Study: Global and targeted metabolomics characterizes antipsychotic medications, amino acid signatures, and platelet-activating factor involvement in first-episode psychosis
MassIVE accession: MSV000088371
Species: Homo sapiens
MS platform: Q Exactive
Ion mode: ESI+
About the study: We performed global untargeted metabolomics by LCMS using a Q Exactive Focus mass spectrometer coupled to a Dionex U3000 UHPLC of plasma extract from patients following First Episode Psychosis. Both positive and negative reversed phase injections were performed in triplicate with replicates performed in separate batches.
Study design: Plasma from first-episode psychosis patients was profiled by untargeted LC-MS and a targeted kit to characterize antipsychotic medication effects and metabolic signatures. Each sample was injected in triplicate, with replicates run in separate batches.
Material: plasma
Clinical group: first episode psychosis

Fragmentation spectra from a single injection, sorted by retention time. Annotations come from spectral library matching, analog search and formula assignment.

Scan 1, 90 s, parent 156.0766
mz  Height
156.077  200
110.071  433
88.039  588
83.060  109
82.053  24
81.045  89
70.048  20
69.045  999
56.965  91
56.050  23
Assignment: [M+H]+ of 3-(1-Pyrazolyl)-alanine (C6H9N3O2); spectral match. NC(Cn1cccn1)C(=O)O No standard was run, so an isomer is possible.
Annotated peaks: 69.045 C3H5N2+ (loss of C3H5NO2); 81.045 C4H5N2+ from *Cn1cccn1; 83.060 C4H7N2+ from *Cn1cccn1; 88.039 C3H6NO2+ (loss of C3H4N2); 110.071 C5H8N3+ (loss of CH2O2); 156.077 C6H10N3O2+ precursor

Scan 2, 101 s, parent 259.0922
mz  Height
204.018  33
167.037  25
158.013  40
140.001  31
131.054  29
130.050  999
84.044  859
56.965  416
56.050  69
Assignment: The ion is C10H15N2O6+.
Annotated peaks: 56.050 C3H6N+; 84.044 C4H6NO+ (loss of C6H9NO5); 130.050 C5H8NO3+ (loss of C5H7NO3)

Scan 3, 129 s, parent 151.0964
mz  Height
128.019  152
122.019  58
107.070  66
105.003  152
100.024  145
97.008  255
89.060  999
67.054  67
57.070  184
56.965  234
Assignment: C6H15O4+; most likely C6H14O4 as [M+H]+. No structure assigned. Class: Organooxygen compounds.
Annotated peaks: 57.070 C4H9+ (loss of C2H6O4); 67.054 C5H7+ (loss of CH8O4); 89.060 C4H9O2+ (loss of C2H6O2); 107.070 C4H11O3+ (loss of C2H4O)
Structure candidates for C6H14O4 [M+H]+, most likely first: 0.47 Triethylene glycol, OCCOCCOCCO; 0.53 something else

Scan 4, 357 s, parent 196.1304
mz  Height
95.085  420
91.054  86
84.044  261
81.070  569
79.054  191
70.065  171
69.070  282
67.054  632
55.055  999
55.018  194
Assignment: The ion is C9H19NNaO2+. This ion alone may not settle the call.
Annotated peaks: 55.018 C3H3O+ (loss of C6H16NNaO); 55.055 C4H7+ (loss of C5H12NNaO2); 67.054 C5H7+ (loss of C4H12NNaO2); 69.070 C5H9+ (loss of C4H10NNaO2); 70.065 C4H8N+ (loss of C5H11NaO2); 79.054 C6H7+ (loss of C3H12NNaO2); 81.070 C6H9+ (loss of C3H10NNaO2); 84.044 C4H6NO+ (loss of C5H13NaO); 91.054 C7H7+ (loss of C2H12NNaO2); 95.085 C7H11+ (loss of C2H8NNaO2)

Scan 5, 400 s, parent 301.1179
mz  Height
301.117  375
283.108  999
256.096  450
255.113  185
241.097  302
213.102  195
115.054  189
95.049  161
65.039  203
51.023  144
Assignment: C16H17N2O4+; most likely C16H16N2O4 as [M+H]+. No structure assigned.
Annotated peaks: 51.023 C4H3+; 65.039 C5H5+; 95.049 C6H7O+; 115.054 C9H7+ (loss of C7H10N2O4); 213.102 C13H13N2O+ (loss of C3H4O3); 241.097 C14H13N2O2+ (loss of C2H4O2); 255.113 C15H15N2O2+ (loss of CH2O2); 256.096 C15H14NO3+ (loss of CH3NO); 283.108 C16H15N2O3+ (loss of H2O); 301.117 C16H17N2O4+ precursor

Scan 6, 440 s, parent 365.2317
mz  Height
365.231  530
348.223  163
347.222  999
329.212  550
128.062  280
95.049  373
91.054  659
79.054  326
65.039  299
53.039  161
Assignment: The ion is C21H33O5+.
Annotated peaks: 53.039 C4H5+; 65.039 C5H5+; 79.054 C6H7+; 91.054 C7H7+; 95.049 C6H7O+; 128.062 C10H8+•; 329.212 C21H29O3+ (loss of 2 H2O); 347.222 C21H31O4+ (loss of H2O); 365.231 C21H33O5+ precursor

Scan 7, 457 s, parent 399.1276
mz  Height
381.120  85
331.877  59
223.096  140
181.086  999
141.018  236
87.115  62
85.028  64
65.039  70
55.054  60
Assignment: The ion is C18H23O10+.
Annotated peaks: 55.054 C4H7+; 65.039 C5H5+; 85.028 C4H5O2+; 141.018 C6H5O4+; 181.086 C10H13O3+; 223.096 C12H15O4+ (loss of C6H8O6)

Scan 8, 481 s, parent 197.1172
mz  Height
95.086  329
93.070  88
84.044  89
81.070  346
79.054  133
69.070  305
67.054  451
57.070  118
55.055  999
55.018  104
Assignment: The ion is C11H17O3+.
Annotated peaks: 55.018 C3H3O+ (loss of C8H14O2); 55.055 C4H7+ (loss of C7H10O3); 57.070 C4H9+ (loss of C7H8O3); 67.054 C5H7+ (loss of C6H10O3); 69.070 C5H9+ (loss of C6H8O3); 79.054 C6H7+ (loss of C5H10O3); 81.070 C6H9+ (loss of C5H8O3); 93.070 C7H9+ (loss of C4H8O3); 95.086 C7H11+ (loss of C4H6O3)

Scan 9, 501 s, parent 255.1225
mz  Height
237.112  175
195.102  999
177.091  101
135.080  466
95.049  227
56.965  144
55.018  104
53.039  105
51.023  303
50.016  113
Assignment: C13H19O5+; most likely C13H18O5 as [M+H]+. No structure assigned.
Annotated peaks: 50.016 C4H2+•; 51.023 C4H3+; 53.039 C4H5+; 55.018 C3H3O+; 95.049 C6H7O+ (loss of C7H12O4); 135.080 C9H11O+ (loss of C4H8O4); 177.091 C11H13O2+ (loss of C2H6O3); 195.102 C11H15O3+ (loss of C2H4O2); 237.112 C13H17O4+ (loss of H2O)
Structure candidates for C13H18O5 [M+H]+, most likely first: 0.47 3,4-dimethyl-5-carboxyethyl-2-furanbutanoic acid, Cc1c(CCCC(=O)O)oc(CCC(=O)O)c1C; 0.13 4-methyl-5-carboxyethyl-2-furanpentanoic acid, Cc1cc(CCCCC(=O)O)oc1CCC(=O)O; 0.40 something else

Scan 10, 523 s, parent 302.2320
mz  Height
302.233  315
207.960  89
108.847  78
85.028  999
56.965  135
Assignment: The ion is C16H32NO4+. Class: Fatty Acyls.
Annotated peaks: 85.028 C4H5O2+; 302.233 C16H32NO4+ precursor

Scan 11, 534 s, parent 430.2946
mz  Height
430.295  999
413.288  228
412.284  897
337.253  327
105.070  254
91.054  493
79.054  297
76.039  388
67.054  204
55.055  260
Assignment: The ion is C26H40NO4+.
Annotated peaks: 55.055 C4H7+; 67.054 C5H7+; 76.039 C2H6NO2+; 79.054 C6H7+; 91.054 C7H7+; 105.070 C8H9+; 337.253 C24H33O+ (loss of C2H7NO3); 412.284 C26H38NO3+ (loss of H2O); 430.295 C26H40NO4+ precursor

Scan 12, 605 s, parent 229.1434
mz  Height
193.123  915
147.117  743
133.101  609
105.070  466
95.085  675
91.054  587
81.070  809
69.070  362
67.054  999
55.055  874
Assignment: C12H21O4+; most likely C12H20O4 as [M+H]+. No structure assigned.
Annotated peaks: 55.055 C4H7+ (loss of C8H14O4); 67.054 C5H7+ (loss of C7H14O4); 69.070 C5H9+ (loss of C7H12O4); 81.070 C6H9+ (loss of C6H12O4); 91.054 C7H7+ (loss of C5H14O4); 95.085 C7H11+ (loss of C5H10O4); 105.070 C8H9+ (loss of C4H12O4); 133.101 C10H13+ (loss of C2H8O4); 147.117 C11H15+ (loss of CH6O4); 193.123 C12H17O2+ (loss of 2 H2O)

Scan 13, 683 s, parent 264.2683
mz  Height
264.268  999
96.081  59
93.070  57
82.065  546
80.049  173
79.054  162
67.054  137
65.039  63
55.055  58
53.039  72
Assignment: The ion is C18H34N+.
Annotated peaks: 53.039 C4H5+; 55.055 C4H7+; 65.039 C5H5+ (loss of C13H29N); 67.054 C5H7+ (loss of C13H27N); 79.054 C6H7+ (loss of C12H27N); 80.049 C5H6N+ (loss of C13H28); 82.065 C5H8N+ (loss of C13H26); 93.070 C7H9+ (loss of C11H25N); 96.081 C6H10N+ (loss of C12H24); 264.268 C18H34N+ precursor

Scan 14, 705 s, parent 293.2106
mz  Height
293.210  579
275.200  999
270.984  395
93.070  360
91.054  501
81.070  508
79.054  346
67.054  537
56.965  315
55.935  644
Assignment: The ion is C18H29O3+.
Annotated peaks: 67.054 C5H7+; 79.054 C6H7+; 81.070 C6H9+; 91.054 C7H7+; 93.070 C7H9+; 275.200 C18H27O2+ (loss of H2O); 293.210 C18H29O3+ precursor

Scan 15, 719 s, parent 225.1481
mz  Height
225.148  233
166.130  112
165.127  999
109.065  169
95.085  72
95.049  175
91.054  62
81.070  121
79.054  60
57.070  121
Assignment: The ion is C13H21O3+.
Annotated peaks: 57.070 C4H9+ (loss of C9H12O3); 79.054 C6H7+ (loss of C7H14O3); 81.070 C6H9+ (loss of C7H12O3); 91.054 C7H7+ (loss of C6H14O3); 95.049 C6H7O+ (loss of C7H14O2); 95.085 C7H11+ (loss of C6H10O3); 109.065 C7H9O+ (loss of C6H12O2); 165.127 C11H17O+ (loss of C2H4O2); 225.148 C13H21O3+ precursor

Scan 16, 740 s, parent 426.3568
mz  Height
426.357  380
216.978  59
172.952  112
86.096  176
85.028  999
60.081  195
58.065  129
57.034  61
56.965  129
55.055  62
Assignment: The ion is C25H48NO4+. Class: Fatty Acyls.
Annotated peaks: 55.055 C4H7+; 57.034 C3H5O+; 58.065 C3H8N+; 60.081 C3H10N+; 85.028 C4H5O2+; 86.096 C5H12N+; 426.357 C25H48NO4+ precursor

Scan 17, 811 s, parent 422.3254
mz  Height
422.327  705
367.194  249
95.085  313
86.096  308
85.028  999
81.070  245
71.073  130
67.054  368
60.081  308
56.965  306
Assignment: The ion is C25H44NO4+.
Annotated peaks: 60.081 C3H10N+; 67.054 C5H7+; 81.070 C6H9+; 85.028 C4H5O2+; 86.096 C5H12N+; 95.085 C7H11+; 422.327 C25H44NO4+ precursor

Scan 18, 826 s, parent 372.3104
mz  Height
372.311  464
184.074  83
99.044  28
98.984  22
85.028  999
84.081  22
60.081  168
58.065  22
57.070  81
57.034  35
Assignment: The ion is C21H42NO4+.
Annotated peaks: 57.070 C4H9+; 60.081 C3H10N+; 85.028 C4H5O2+; 372.311 C21H42NO4+ precursor
